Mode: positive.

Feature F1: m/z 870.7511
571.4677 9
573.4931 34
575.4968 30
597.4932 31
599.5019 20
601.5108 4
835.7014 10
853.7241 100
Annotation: Ion formula C55H100NO6+; adduct and structure open. Class: Glycerolipids. Confidence 0.97. Elutes at 26.7 min.
Peak formulas, by exact mass: 853.7241: C55H97O6+ (NH3 lost); 599.5019: C39H67O4+

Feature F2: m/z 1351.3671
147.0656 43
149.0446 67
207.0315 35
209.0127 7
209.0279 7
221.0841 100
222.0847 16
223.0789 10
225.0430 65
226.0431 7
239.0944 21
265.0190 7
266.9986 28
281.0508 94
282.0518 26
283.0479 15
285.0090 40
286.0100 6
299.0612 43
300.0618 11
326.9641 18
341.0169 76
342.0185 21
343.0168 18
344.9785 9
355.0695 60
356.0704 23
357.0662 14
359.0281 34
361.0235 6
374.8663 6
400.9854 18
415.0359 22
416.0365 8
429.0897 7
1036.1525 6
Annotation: Not annotated. Elutes at 26.1 min.

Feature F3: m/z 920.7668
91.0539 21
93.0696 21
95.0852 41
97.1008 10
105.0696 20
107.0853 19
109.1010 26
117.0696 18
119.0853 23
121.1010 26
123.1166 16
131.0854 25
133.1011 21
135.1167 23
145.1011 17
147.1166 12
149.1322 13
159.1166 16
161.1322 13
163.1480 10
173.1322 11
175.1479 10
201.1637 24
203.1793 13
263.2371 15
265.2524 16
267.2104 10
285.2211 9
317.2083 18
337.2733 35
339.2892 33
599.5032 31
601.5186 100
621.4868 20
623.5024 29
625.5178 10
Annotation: [M+NH4]+ of TG 56:8, C59H98O6 (rule-based lipid annotation). Elutes at 26.5 min.
Peak formulas, by exact mass: 625.5178: C41H69O4+; 623.5024: C41H67O4+; 621.4868: C41H65O4+; 601.5186: C39H69O4+; 599.5032: C39H67O4+; 339.2892: C21H39O3+; 337.2733: C21H37O3+; 285.2211: C20H29O+; 267.2104: C20H27+; 265.2524: C18H33O+; 263.2371: C18H31O+; 203.1793: C15H23+; 201.1637: C15H21+; 175.1479: C13H19+; 173.1322: C13H17+; 163.1480: C12H19+; 161.1322: C12H17+; 159.1166: C12H15+; 149.1322: C11H17+; 147.1166: C11H15+; 145.1011: C11H13+; 135.1167: C10H15+; 133.1011: C10H13+; 131.0854: C10H11+; 123.1166: C9H15+; 121.1010: C9H13+; 119.0853: C9H11+; 117.0696: C9H9+; 109.1010: C8H13+; 107.0853: C8H11+; 105.0696: C8H9+; 97.1008: C7H13+; 95.0852: C7H11+; 93.0696: C7H9+; 91.0539: C7H7+

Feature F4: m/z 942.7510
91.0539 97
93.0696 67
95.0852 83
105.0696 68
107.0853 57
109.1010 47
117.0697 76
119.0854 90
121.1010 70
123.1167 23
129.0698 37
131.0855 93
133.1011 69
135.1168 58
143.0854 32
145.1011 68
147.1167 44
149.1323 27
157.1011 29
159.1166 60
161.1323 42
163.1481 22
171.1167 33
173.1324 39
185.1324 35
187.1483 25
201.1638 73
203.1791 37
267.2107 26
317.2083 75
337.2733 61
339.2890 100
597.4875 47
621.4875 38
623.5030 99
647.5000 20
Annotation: [M+NH4]+ of TG 58:11, C61H96O6 (rule-based lipid annotation). Only the total of carbons and double bonds is known. Elutes at 25.9 min.
Peak formulas, by exact mass: 647.5000: C43H67O4+; 623.5030: C41H67O4+; 621.4875: C41H65O4+; 597.4875: C39H65O4+; 339.2890: C21H39O3+; 337.2733: C21H37O3+; 267.2107: C20H27+; 203.1791: C15H23+; 201.1638: C15H21+; 187.1483: C14H19+; 185.1324: C14H17+; 173.1324: C13H17+; 171.1167: C13H15+; 163.1481: C12H19+; 161.1323: C12H17+; 159.1166: C12H15+; 157.1011: C12H13+; 149.1323: C11H17+; 147.1167: C11H15+; 145.1011: C11H13+; 143.0854: C11H11+; 135.1168: C10H15+; 133.1011: C10H13+; 131.0855: C10H11+; 129.0698: C10H9+; 123.1167: C9H15+; 121.1010: C9H13+; 119.0854: C9H11+; 117.0697: C9H9+; 109.1010: C8H13+; 107.0853: C8H11+; 105.0696: C8H9+; 95.0852: C7H11+; 93.0696: C7H9+; 91.0539: C7H7+

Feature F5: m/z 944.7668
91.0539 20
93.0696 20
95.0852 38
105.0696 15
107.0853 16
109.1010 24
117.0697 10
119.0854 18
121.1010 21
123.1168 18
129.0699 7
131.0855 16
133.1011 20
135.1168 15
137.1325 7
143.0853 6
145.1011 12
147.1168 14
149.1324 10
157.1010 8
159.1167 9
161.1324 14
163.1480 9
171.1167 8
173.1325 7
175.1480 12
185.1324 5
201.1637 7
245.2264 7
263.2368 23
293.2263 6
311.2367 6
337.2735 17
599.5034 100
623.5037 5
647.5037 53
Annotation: triacylglycerol; TG 58:10; C61H98O6; [M+NH4]+. Elutes at 26.2 min.
Peak formulas, by exact mass: 647.5037: C43H67O4+; 623.5037: C41H67O4+; 599.5034: C39H67O4+; 337.2735: C21H37O3+; 311.2367: C22H31O+; 293.2263: C22H29+; 263.2368: C18H31O+; 245.2264: C18H29+; 201.1637: C15H21+; 185.1324: C14H17+; 175.1480: C13H19+; 173.1325: C13H17+; 171.1167: C13H15+; 163.1480: C12H19+; 161.1324: C12H17+; 159.1167: C12H15+; 157.1010: C12H13+; 149.1324: C11H17+; 147.1168: C11H15+; 145.1011: C11H13+; 143.0853: C11H11+; 137.1325: C10H17+; 135.1168: C10H15+; 133.1011: C10H13+; 131.0855: C10H11+; 129.0699: C10H9+; 123.1168: C9H15+; 121.1010: C9H13+; 119.0854: C9H11+; 117.0697: C9H9+; 109.1010: C8H13+; 107.0853: C8H11+; 105.0696: C8H9+; 95.0852: C7H11+; 93.0696: C7H9+; 91.0539: C7H7+

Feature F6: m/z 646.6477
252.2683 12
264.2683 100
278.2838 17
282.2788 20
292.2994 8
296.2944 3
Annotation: Level 3: Cer 18:1;O2/25:0 | C43H85NO3 | [M+H-H2O]+. Double-bond positions are not determined. Elutes at 25.5 min.
Peak formulas, by exact mass: 292.2994: C20H38N+; 282.2788: C18H36NO+; 278.2838: C19H36N+; 264.2683: C18H34N+; 252.2683: C17H34N+

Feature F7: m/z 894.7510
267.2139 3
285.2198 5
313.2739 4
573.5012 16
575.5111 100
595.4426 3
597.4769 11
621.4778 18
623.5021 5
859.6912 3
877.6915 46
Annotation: Ion formula C57H100NO6+; adduct and structure open. Confidence 1.00. Elutes at 26.5 min.
Peak formulas, by exact mass: 623.5021: C41H67O4+; 597.4769: C38H63NO4+•; 573.5012: C41H65O+; 285.2198: C20H29O+

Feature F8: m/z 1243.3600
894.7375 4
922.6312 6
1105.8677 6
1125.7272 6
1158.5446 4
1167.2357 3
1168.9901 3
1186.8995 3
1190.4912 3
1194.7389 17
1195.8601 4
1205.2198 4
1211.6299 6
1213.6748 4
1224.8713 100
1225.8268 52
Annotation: Unknown. Elutes at 25.7 min.

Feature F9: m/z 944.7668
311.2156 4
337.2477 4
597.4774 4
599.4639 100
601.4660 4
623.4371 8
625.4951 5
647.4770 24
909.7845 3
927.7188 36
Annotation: Ion C61H102NO6+, likely [M+NH4]+ of C61H98O6; structure open. Confidence 0.98. Elutes at 26.2 min.
Peak formulas, by exact mass: 625.4951: C44H65O2+; 599.4639: C38H63O5+

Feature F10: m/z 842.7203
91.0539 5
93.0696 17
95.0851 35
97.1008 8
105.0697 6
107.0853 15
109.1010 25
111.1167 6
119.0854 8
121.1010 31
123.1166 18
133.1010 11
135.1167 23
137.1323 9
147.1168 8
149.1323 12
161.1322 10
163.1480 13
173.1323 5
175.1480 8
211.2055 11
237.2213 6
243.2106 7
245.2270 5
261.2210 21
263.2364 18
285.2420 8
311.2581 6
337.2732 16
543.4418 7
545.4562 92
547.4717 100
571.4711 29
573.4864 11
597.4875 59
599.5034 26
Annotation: Level 3: TG 50:5 | C53H92O6 | [M+NH4]+. Elutes at 26.1 min.
Peak formulas, by exact mass: 599.5034: C39H67O4+; 597.4875: C39H65O4+; 573.4864: C37H65O4+; 571.4711: C37H63O4+; 547.4717: C35H63O4+; 545.4562: C35H61O4+; 543.4418: C35H59O4+; 337.2732: C21H37O3+; 311.2581: C19H35O3+; 285.2420: C17H33O3+; 263.2364: C18H31O+; 261.2210: C18H29O+; 245.2270: C18H29+; 243.2106: C18H27+; 237.2213: C16H29O+; 211.2055: C14H27O+; 175.1480: C13H19+; 173.1323: C13H17+; 163.1480: C12H19+; 161.1322: C12H17+; 149.1323: C11H17+; 147.1168: C11H15+; 137.1323: C10H17+; 135.1167: C10H15+; 133.1010: C10H13+; 123.1166: C9H15+; 121.1010: C9H13+; 119.0854: C9H11+; 111.1167: C8H15+; 109.1010: C8H13+; 107.0853: C8H11+; 105.0697: C8H9+; 97.1008: C7H13+; 95.0851: C7H11+; 93.0696: C7H9+; 91.0539: C7H7+

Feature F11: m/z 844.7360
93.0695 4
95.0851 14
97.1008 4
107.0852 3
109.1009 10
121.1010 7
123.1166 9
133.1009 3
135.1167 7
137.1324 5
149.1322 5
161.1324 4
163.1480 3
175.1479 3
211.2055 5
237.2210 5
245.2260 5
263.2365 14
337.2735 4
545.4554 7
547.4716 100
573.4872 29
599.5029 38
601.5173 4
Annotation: triacylglycerol; TG 50:4; C53H94O6; [M+NH4]+. Elutes at 26.5 min.
Peak formulas, by exact mass: 599.5029: C39H67O4+; 573.4872: C37H65O4+; 547.4716: C35H63O4+; 545.4554: C35H61O4+; 263.2365: C18H31O+; 245.2260: C18H29+; 237.2210: C16H29O+; 211.2055: C14H27O+; 149.1322: C11H17+; 137.1324: C10H17+; 135.1167: C10H15+; 123.1166: C9H15+; 121.1010: C9H13+; 109.1009: C8H13+; 95.0851: C7H11+

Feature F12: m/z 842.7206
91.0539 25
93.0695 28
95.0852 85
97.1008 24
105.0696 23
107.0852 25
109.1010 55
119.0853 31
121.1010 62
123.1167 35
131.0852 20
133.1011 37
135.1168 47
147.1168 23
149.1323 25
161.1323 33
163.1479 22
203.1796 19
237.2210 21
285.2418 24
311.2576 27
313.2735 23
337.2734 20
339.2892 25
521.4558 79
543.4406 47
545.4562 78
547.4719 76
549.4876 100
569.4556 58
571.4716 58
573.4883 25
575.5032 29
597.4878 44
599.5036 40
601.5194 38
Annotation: Lipid: TG 50:5 (C53H92O6, [M+NH4]+). Elutes at 26.3 min.
Peak formulas, by exact mass: 601.5194: C39H69O4+; 599.5036: C39H67O4+; 597.4878: C39H65O4+; 575.5032: C37H67O4+; 573.4883: C37H65O4+; 571.4716: C37H63O4+; 569.4556: C37H61O4+; 549.4876: C35H65O4+; 547.4719: C35H63O4+; 545.4562: C35H61O4+; 543.4406: C35H59O4+; 521.4558: C33H61O4+; 339.2892: C21H39O3+; 337.2734: C21H37O3+; 313.2735: C19H37O3+; 311.2576: C19H35O3+; 285.2418: C17H33O3+; 237.2210: C16H29O+; 203.1796: C15H23+; 163.1479: C12H19+; 161.1323: C12H17+; 149.1323: C11H17+; 147.1168: C11H15+; 135.1168: C10H15+; 133.1011: C10H13+; 131.0852: C10H11+; 123.1167: C9H15+; 121.1010: C9H13+; 119.0853: C9H11+; 109.1010: C8H13+; 107.0852: C8H11+; 105.0696: C8H9+; 97.1008: C7H13+; 95.0852: C7H11+; 93.0695: C7H9+; 91.0539: C7H7+

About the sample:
Sample origin: Homo sapiens
Acquired on: LTQ Velos ETD
Preparation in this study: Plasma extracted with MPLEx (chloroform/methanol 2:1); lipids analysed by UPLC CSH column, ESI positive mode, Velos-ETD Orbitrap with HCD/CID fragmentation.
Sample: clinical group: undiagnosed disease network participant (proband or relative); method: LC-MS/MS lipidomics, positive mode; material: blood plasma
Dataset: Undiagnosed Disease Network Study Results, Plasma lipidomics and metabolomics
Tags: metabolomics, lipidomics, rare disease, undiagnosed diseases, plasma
